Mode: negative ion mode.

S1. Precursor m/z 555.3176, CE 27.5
59.0138;10000 = C2H3O2- | 61.9883;1689 | 71.0138;480 = C3H3O2- | 101.0244;370 | 161.0457;430 = C6H9O5- | 495.2961;770 = C27H43O8- (loss of C2H4O2)
Which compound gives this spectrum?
The ion is C29H47O10-.

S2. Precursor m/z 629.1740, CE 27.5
59.0137;660 = C2H3O2- | 61.9883;1180 | 133.0297;3491 = C8H5O2- | 135.0454;420 = C8H7O2- | 137.0245;320 | 161.0245;10000 = C9H5O3- | 162.0279;520 | 587.1622;390 | 629.1696;2200 = C27H33O17- (precursor)
Which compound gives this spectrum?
The ion is C27H33O17-.

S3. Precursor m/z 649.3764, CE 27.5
61.9883;1470 | 117.0347;2350 = C8H5O- | 119.0503;610 = C8H7O- | 121.0297;730 = C7H5O2- | 145.0297;10000 = C9H5O2- | 146.0330;590 | 161.0246;510 = C9H5O3- | 163.0402;630 = C9H7O3- | 487.3420;470 = C30H47O5- | 501.3223;580 = C30H45O6- | 649.3754;8242 = C39H53O8- (precursor)
Annotation?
The ion is C39H53O8-.

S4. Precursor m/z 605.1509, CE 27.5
183.0454;330 | 255.0296;3770 | 256.0334;370 | 283.0245;10000 | 284.0284;1250 | 285.0401;1479 = C15H9O6- | 430.0901;3291 = C21H18O10-• | 431.0961;1210 | 459.0934;370 | 605.1505;5190 = C28H29O15- (precursor)
Annotation?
Ion C28H29O15-, likely [M-H]- of C28H30O15; structure open.
Ranked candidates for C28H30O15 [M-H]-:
  6% CC(=O)OCC1OC(Oc2c(-c3ccc(O)cc3)oc3cc(OC4OC(C)C(O)C(O)C4O)cc(O)c3c2=O)C(O)C1O
  5% CC(=O)OC1C(CO)OC(Oc2c(-c3ccc(O)cc3)oc3cc(OC4OC(C)C(O)C(O)C4O)cc(O)c3c2=O)C1O
  4% CC(=O)OCC1(O)COC(Oc2c(-c3ccc(O)cc3)oc3cc(OC4OC(C)C(O)C(O)C4O)cc(O)c3c2=O)C1O
  85% not listed

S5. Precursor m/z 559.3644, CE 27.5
59.0138;2271 = C2H3O2- | 60.9930;130 | 61.9883;460 | 73.0295;400 = C3H5O2- | 481.3325;560 = C31H45O4- (loss of C2H6O3) | 482.3358;160 | 499.3434;4199 = C31H47O5- (loss of C2H4O2) | 500.3466;920 | 559.3652;10000 = C33H51O7- (precursor)
What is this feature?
The ion is C33H51O7-.

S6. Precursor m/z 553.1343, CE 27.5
59.0138;1620 | 65.0032;980 = C4HO- | 83.0139;670 = C4H3O2- | 93.0346;1100 = C6H5O- | 107.0140;1660 | 119.0503;3770 = C8H7O- | 125.0246;1310 = C6H5O3- | 137.0246;740 = C7H5O3- | 145.0296;1240 = C9H5O2- | 151.0038;6558 | 152.0071;310 | 165.0192;540 = C8H5O4- | 175.0039;620 | 177.0194;670 = C9H5O4- | 179.0352;330 | 239.0551;330 | 271.0609;10000 = C15H11O5- | 272.0641;930 | 281.0666;1300 = C13H13O7- | 295.0613;410 = C17H11O5- | 553.1343;1460 = C28H25O12- (precursor)
Annotation?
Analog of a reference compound (O=C(C=Cc1ccc(O)cc1)OC1C(Oc2cc(O)c3c(c2)OC(c2ccc(O)cc2)CC3=O)OC(CO)C(O)C1O); mass difference -26.0157, -C2H2. So [M-H]- of C28H26O12. Probably C2H2 fewer; the site is not known. Treat the relationship as a lead only.

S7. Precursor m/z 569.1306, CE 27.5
57.0345;740 = C3H5O- | 83.0139;650 = C4H3O2- | 93.0346;960 = C6H5O- | 125.0246;6489 = C6H5O3- | 137.0247;790 = C7H5O3- | 151.0038;1820 | 153.0196;1060 = C7H5O4- | 173.0609;1200 = C11H9O2- | 178.9987;1680 | 215.0713;1360 = C13H11O3- | 243.0661;760 = C14H11O4- | 259.0610;10000 = C14H11O5- | 260.0642;760 | 269.0451;1510 = C15H9O5- | 283.0612;1689 = C16H11O5- | 287.0561;7261 = C15H11O6- | 288.0594;620 | 301.0718;620 = C16H13O6- | 541.1345;2629 = C27H25O12- (loss of CO) | 542.1384;600 | 551.1186;2310 = C28H23O12- (loss of H2O) | 569.1288;1030 = C28H25O13- (precursor)
Best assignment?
Ion C28H25O13-, likely [M-H]- of C28H26O13; structure open.

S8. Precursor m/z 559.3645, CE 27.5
59.0131;1720 = C2H3O2- | 61.9877;430 | 73.0288;300 = C3H5O2- | 301.1819;150 | 481.3327;570 = C31H45O4- (loss of C2H6O3) | 499.3431;4290 = C31H47O5- (loss of C2H4O2) | 500.3465;810 | 559.3650;10000 = C33H51O7- (precursor)
What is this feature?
The ion is C33H51O7-.

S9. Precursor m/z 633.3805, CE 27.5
61.9883;480 | 117.0348;2410 = C8H5O- | 119.0503;510 = C8H7O- | 145.0297;10000 = C9H5O2- | 146.0332;600 | 471.3484;610 = C30H47O4- | 633.3809;5278 = C39H53O7- (precursor)
Which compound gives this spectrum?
Ion C39H53O7-, likely [M-H]- of C39H54O7; structure open.
Ranked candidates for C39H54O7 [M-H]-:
  18% 3-O-trans-p-coumaroyltormentic acid, CC1CCC2(C(=O)O)CCC3(C)C(=CCC4C5(C)CC(O)C(OC(=O)C=Cc6ccc(O)cc6)C(C)(C)C5CCC43C)C2C1(C)O
  4% 3-O-Coumaroylarjunolic acid, CC1(C)CCC2(C(=O)O)CCC3(C)C(=CCC4C5(C)CC(O)C(OC(=O)C=Cc6ccc(O)cc6)C(C)(CO)C5CCC43C)C2C1
  3% CC12C=C3CC(=O)C4C(C)(COC(=O)C=Cc5ccc(O)cc5)C(O)CCC4(C)C3CCC1C1(C)CCC(O)C(C)(CO)C1CC2
  75% not listed

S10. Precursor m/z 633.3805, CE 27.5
117.0348;2380 = C8H5O- | 119.0503;370 | 145.0297;10000 = C9H5O2- | 146.0331;500 | 633.3803;6982 = C39H53O7- (precursor)
Which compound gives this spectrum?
Ion C39H53O7-, likely [M-H]- of C39H54O7; structure open.
Ranked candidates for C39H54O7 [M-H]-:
  18% 3-O-trans-p-coumaroyltormentic acid, CC1CCC2(C(=O)O)CCC3(C)C(=CCC4C5(C)CC(O)C(OC(=O)C=Cc6ccc(O)cc6)C(C)(C)C5CCC43C)C2C1(C)O
  4% 3-O-Coumaroylarjunolic acid, CC1(C)CCC2(C(=O)O)CCC3(C)C(=CCC4C5(C)CC(O)C(OC(=O)C=Cc6ccc(O)cc6)C(C)(CO)C5CCC43C)C2C1
  3% CC12C=C3CC(=O)C4C(C)(COC(=O)C=Cc5ccc(O)cc5)C(O)CCC4(C)C3CCC1C1(C)CCC(O)C(C)(CO)C1CC2
  75% not listed

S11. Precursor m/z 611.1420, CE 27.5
57.0345;840 = C3H5O- | 61.9883;2759 | 75.0088;620 = C2H3O3- | 83.0139;560 = C4H3O2- | 107.0140;800 | 125.0246;10000 = C6H5O3- | 149.0247;1360 = C8H5O3- | 151.0039;2900 | 153.0196;3411 = C7H5O4- | 175.0402;1200 = C10H7O3- | 177.0194;2061 = C9H5O4- | 178.9987;1960 | 199.0401;670 = C12H7O3- | 217.0506;720 = C12H9O4- | 241.0504;650 = C14H9O4- | 275.0561;1790 = C14H11O6- | 285.0403;5708 = C15H9O6- | 286.0438;560 | 303.0510;8740 = C15H11O7- | 304.0547;880 | 461.1088;690 = C22H21O11- | 583.1467;550 = C29H27O13- (loss of CO)
Which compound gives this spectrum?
The ion is C30H27O14-.

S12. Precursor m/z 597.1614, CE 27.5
61.9883;1000 | 93.0346;720 = C6H5O- | 109.0297;1210 = C6H5O2- | 123.0454;1180 = C7H7O2- | 145.0296;760 = C9H5O2- | 151.0403;690 = C8H7O3- | 177.0193;2209 = C9H5O4- | 189.0194;4790 | 190.0268;1130 = C10H6O4-• | 191.0350;1100 = C10H7O4- | 203.0351;540 = C11H7O4- | 216.0065;930 | 217.0141;4160 | 219.0298;1580 = C11H7O5- | 231.0297;1220 = C12H7O5- | 311.0558;500 = C17H11O6- | 341.0666;8442 = C18H13O7- | 342.0699;900 | 435.1082;10000 = C24H19O8- | 436.1116;1570 | 503.1194;690 = C24H23O12- (loss of C6H6O) | 597.1590;2159 = C30H29O13- (precursor)
Which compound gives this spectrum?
Ion C30H29O13-, likely [M-H]- of C30H30O13; structure open.

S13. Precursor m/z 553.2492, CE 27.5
59.0137;8530 = C2H3O2- | 61.9883;3469 | 71.0138;2820 = C3H3O2- | 85.0295;900 = C4H5O2- | 89.0245;3311 = C3H5O3- | 101.0245;2510 = C4H5O3- | 113.0246;1300 = C5H5O3- | 119.0351;1190 = C4H7O4- | 137.0245;1520 = C7H5O3- | 165.1285;830 = C11H17O- | 181.0717;1310 = C6H13O6- | 183.1391;2300 = C11H19O2- | 227.1285;950 = C12H19O4- | 271.0247;890 | 272.0283;1470 | 300.0272;2030 = C15H8O7-• | 301.0312;3291 | 302.0356;720 | 343.1243;2490 = C12H23O11- | 490.1069;4929 | 491.1078;730 | 553.2507;10000 = C24H41O14- (precursor)
What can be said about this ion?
The ion is C24H41O14-.

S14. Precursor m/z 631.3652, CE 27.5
117.0348;2510 = C8H5O- | 119.0503;410 = C8H7O- | 145.0296;10000 = C9H5O2- | 146.0329;490 | 163.0402;310 | 631.3648;6401 = C39H51O7- (precursor)
Annotation?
Ion C39H51O7-, likely [M-H]- of C39H52O7; structure open.
Ranked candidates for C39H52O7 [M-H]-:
  8% C=C1C(C)CCC2(C(=O)O)CCC3(C)C(=CCC4C5(C)CC(O)C(O)C(C)(COC(=O)C=Cc6ccc(O)cc6)C5CCC43C)C12
  4% 3-O-trans-p-coumaroyl actinidic acid, C=C1CCC2(C(=O)O)CCC3(C)C(=CCC4C5(C)CC(O)C(OC(=O)C=Cc6ccc(O)cc6)C(C)(CO)C5CCC43C)C2C1C
  88% not listed

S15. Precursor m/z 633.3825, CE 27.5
61.9882;580 | 117.0348;2220 = C8H5O- | 119.0504;480 = C8H7O- | 145.0296;10000 = C9H5O2- | 146.0331;500 | 485.3275;2629 = C30H45O5- | 486.3310;540 | 633.3806;8481 = C39H53O7- (precursor)
Annotation?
Ion C39H53O7-, likely [M-H]- of C39H54O7; structure open.
Ranked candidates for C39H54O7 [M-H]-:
  18% 3-O-trans-p-coumaroyltormentic acid, CC1CCC2(C(=O)O)CCC3(C)C(=CCC4C5(C)CC(O)C(OC(=O)C=Cc6ccc(O)cc6)C(C)(C)C5CCC43C)C2C1(C)O
  4% 3-O-Coumaroylarjunolic acid, CC1(C)CCC2(C(=O)O)CCC3(C)C(=CCC4C5(C)CC(O)C(OC(=O)C=Cc6ccc(O)cc6)C(C)(CO)C5CCC43C)C2C1
  3% CC12C=C3CC(=O)C4C(C)(COC(=O)C=Cc5ccc(O)cc5)C(O)CCC4(C)C3CCC1C1(C)CCC(O)C(C)(CO)C1CC2
  75% not listed

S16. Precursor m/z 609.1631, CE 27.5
65.0032;880 = C4HO- | 83.0139;540 = C4H3O2- | 93.0346;540 = C6H5O- | 107.0140;1500 | 119.0504;3291 = C8H7O- | 145.0297;360 = C9H5O2- | 151.0038;5000 | 160.0167;400 | 175.0038;380 | 175.0401;520 = C10H7O3- | 177.0195;490 = C9H5O4- | 271.0609;10000 = C15H11O5- | 272.0644;960 | 337.0930;1090 = C16H17O8- | 609.1625;510 = C31H29O13- (precursor)
What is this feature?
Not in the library, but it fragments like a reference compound (O=C(C=Cc1ccc(O)cc1)OC1C(Oc2cc(O)c3c(c2)OC(c2ccc(O)cc2)CC3=O)OC(CO)C(O)C1O) offset by +30.0106 = +CH2O. So [M-H]- of C31H30O13. Treat the relationship as a lead only.

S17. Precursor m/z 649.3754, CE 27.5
117.0348;2321 = C8H5O- | 119.0504;760 = C8H7O- | 145.0297;10000 = C9H5O2- | 146.0331;470 | 163.0403;500 = C9H7O3- | 485.3272;380 | 649.3754;6440 = C39H53O8- (precursor)
Identity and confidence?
Ion C39H53O8-, likely [M-H]- of C39H54O8; structure open.

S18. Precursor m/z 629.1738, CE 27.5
59.0138;600 = C2H3O2- | 61.9883;320 | 133.0297;3650 = C8H5O2- | 135.0455;410 = C8H7O2- | 161.0246;10000 = C9H5O3- | 162.0280;530 | 587.1617;500 = C25H31O16- (loss of C2H2O) | 629.1722;2939 = C27H33O17- (precursor)
Best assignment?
Ion C27H33O17-, likely [M-H]- of C27H34O17; structure open.

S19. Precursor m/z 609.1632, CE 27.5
61.9883;570 | 65.0032;920 = C4HO- | 83.0139;460 = C4H3O2- | 93.0347;570 = C6H5O- | 107.0140;1320 | 119.0504;3049 = C8H7O- | 125.0247;340 = C6H5O3- | 145.0298;360 = C9H5O2- | 151.0038;4861 | 160.0167;400 | 165.0195;320 = C8H5O4- | 175.0040;370 | 175.0401;460 = C10H7O3- | 177.0195;530 = C9H5O4- | 271.0609;10000 = C15H11O5- | 272.0642;980 | 337.0931;1060 = C16H17O8- | 609.1613;480 = C31H29O13- (precursor)
Which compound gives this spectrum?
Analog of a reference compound (O=C(C=Cc1ccc(O)cc1)OC1C(Oc2cc(O)c3c(c2)OC(c2ccc(O)cc2)CC3=O)OC(CO)C(O)C1O); mass difference +30.0106, +CH2O. Formula C31H30O13, [M-H]-. The scaffold is a hypothesis.

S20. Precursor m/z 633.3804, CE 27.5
117.0348;2290 = C8H5O- | 119.0504;350 | 145.0297;10000 = C9H5O2- | 146.0331;490 | 633.3806;6572 = C39H53O7- (precursor)
What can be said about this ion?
Ion C39H53O7-, likely [M-H]- of C39H54O7; structure open.
Ranked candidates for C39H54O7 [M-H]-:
  18% 3-O-trans-p-coumaroyltormentic acid, CC1CCC2(C(=O)O)CCC3(C)C(=CCC4C5(C)CC(O)C(OC(=O)C=Cc6ccc(O)cc6)C(C)(C)C5CCC43C)C2C1(C)O
  4% 3-O-Coumaroylarjunolic acid, CC1(C)CCC2(C(=O)O)CCC3(C)C(=CCC4C5(C)CC(O)C(OC(=O)C=Cc6ccc(O)cc6)C(C)(CO)C5CCC43C)C2C1
  3% CC12C=C3CC(=O)C4C(C)(COC(=O)C=Cc5ccc(O)cc5)C(O)CCC4(C)C3CCC1C1(C)CCC(O)C(C)(CO)C1CC2
  75% not listed

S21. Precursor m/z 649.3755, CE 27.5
133.0297;2629 = C8H5O2- | 135.0454;610 = C8H7O2- | 145.0297;440 = C9H5O2- | 161.0245;10000 = C9H5O3- | 162.0280;510 | 179.0351;420 = C9H7O4- | 649.3749;9292 = C39H53O8- (precursor)
Which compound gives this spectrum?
Ion C39H53O8-, likely [M-H]- of C39H54O8; structure open.
Ranked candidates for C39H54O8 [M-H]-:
  11% 3-trans-Caffeoyltormentic acid, CC1CCC2(C(=O)O)CCC3(C)C(=CCC4C5(C)CC(O)C(OC(=O)C=Cc6ccc(O)c(O)c6)C(C)(C)C5CCC43C)C2C1(C)O
  6% CC1CCC2(C(=O)O)CCC3(C)C(=CCC4C5(C)CCC(O)C(C)(COC(=O)C=Cc6ccc(O)c(O)c6)C5CCC43C)C2C1(C)O (in silico)
  83% not listed

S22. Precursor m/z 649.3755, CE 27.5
117.0348;2971 = C8H5O- | 119.0504;680 = C8H7O- | 145.0296;10000 = C9H5O2- | 146.0330;470 | 161.0246;390 | 163.0403;510 = C9H7O3- | 649.3752;6958 = C39H53O8- (precursor)
What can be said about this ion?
Ion C39H53O8-, likely [M-H]- of C39H54O8; structure open.

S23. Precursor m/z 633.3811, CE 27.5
116.9287;970 | 117.0347;2360 = C8H5O- | 119.0504;390 | 145.0297;10000 = C9H5O2- | 146.0331;580 | 633.3799;5200 = C39H53O7- (precursor)
Best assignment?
Ion C39H53O7-, likely [M-H]- of C39H54O7; structure open.
Ranked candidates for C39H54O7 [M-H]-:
  18% 3-O-trans-p-coumaroyltormentic acid, CC1CCC2(C(=O)O)CCC3(C)C(=CCC4C5(C)CC(O)C(OC(=O)C=Cc6ccc(O)cc6)C(C)(C)C5CCC43C)C2C1(C)O
  4% 3-O-Coumaroylarjunolic acid, CC1(C)CCC2(C(=O)O)CCC3(C)C(=CCC4C5(C)CC(O)C(OC(=O)C=Cc6ccc(O)cc6)C(C)(CO)C5CCC43C)C2C1
  3% CC12C=C3CC(=O)C4C(C)(COC(=O)C=Cc5ccc(O)cc5)C(O)CCC4(C)C3CCC1C1(C)CCC(O)C(C)(CO)C1CC2
  75% not listed

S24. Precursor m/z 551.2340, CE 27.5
59.0138;2240 = C2H3O2- | 61.9883;350 | 71.0138;1689 = C3H3O2- | 73.0295;660 = C3H5O2- | 85.0296;760 = C4H5O2- | 89.0245;900 = C3H5O3- | 101.0246;1331 = C4H5O3- | 113.0246;590 = C5H5O3- | 119.0352;350 = C4H7O4- | 163.0614;380 = C6H11O5- | 163.1133;250 = C11H15O- | 181.0720;920 = C6H13O6- | 181.1235;2140 = C11H17O2- | 195.1391;1020 = C12H19O2- | 201.1133;340 = C10H17O4- | 223.1338;250 = C13H19O3- | 225.1132;1080 = C12H17O4- | 284.0319;220 | 285.0368;220 | 286.0386;240 | 371.1499;240 = C21H23O6- | 551.2337;10000 = C24H39O14- (precursor)
What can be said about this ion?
The ion is C24H39O14-.

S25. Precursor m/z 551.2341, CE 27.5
59.0138;4790 = C2H3O2- | 61.9883;2209 | 71.0139;5229 = C3H3O2- | 73.0295;1940 = C3H5O2- | 85.0296;2781 = C4H5O2- | 89.0246;1689 = C3H5O3- | 93.0346;1750 = C6H5O- | 101.0245;3899 = C4H5O3- | 113.0247;2150 = C5H5O3- | 116.9287;2410 | 134.0377;1660 = C8H6O2-• | 137.0247;2839 = C7H5O3- | 145.0297;5400 = C9H5O2- | 160.0169;2380 | 161.0247;2070 = C9H5O3- | 175.0401;2571 = C10H7O3- | 193.0509;2000 = C10H9O4- | 235.0611;2250 = C12H11O5- | 329.1604;1720 = C16H25O7- | 491.2133;10000 = C22H35O12- (loss of C2H4O2) | 503.1545;1720 | 533.1658;1840
What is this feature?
Best ion formula, uncertain: C24H39O14-.
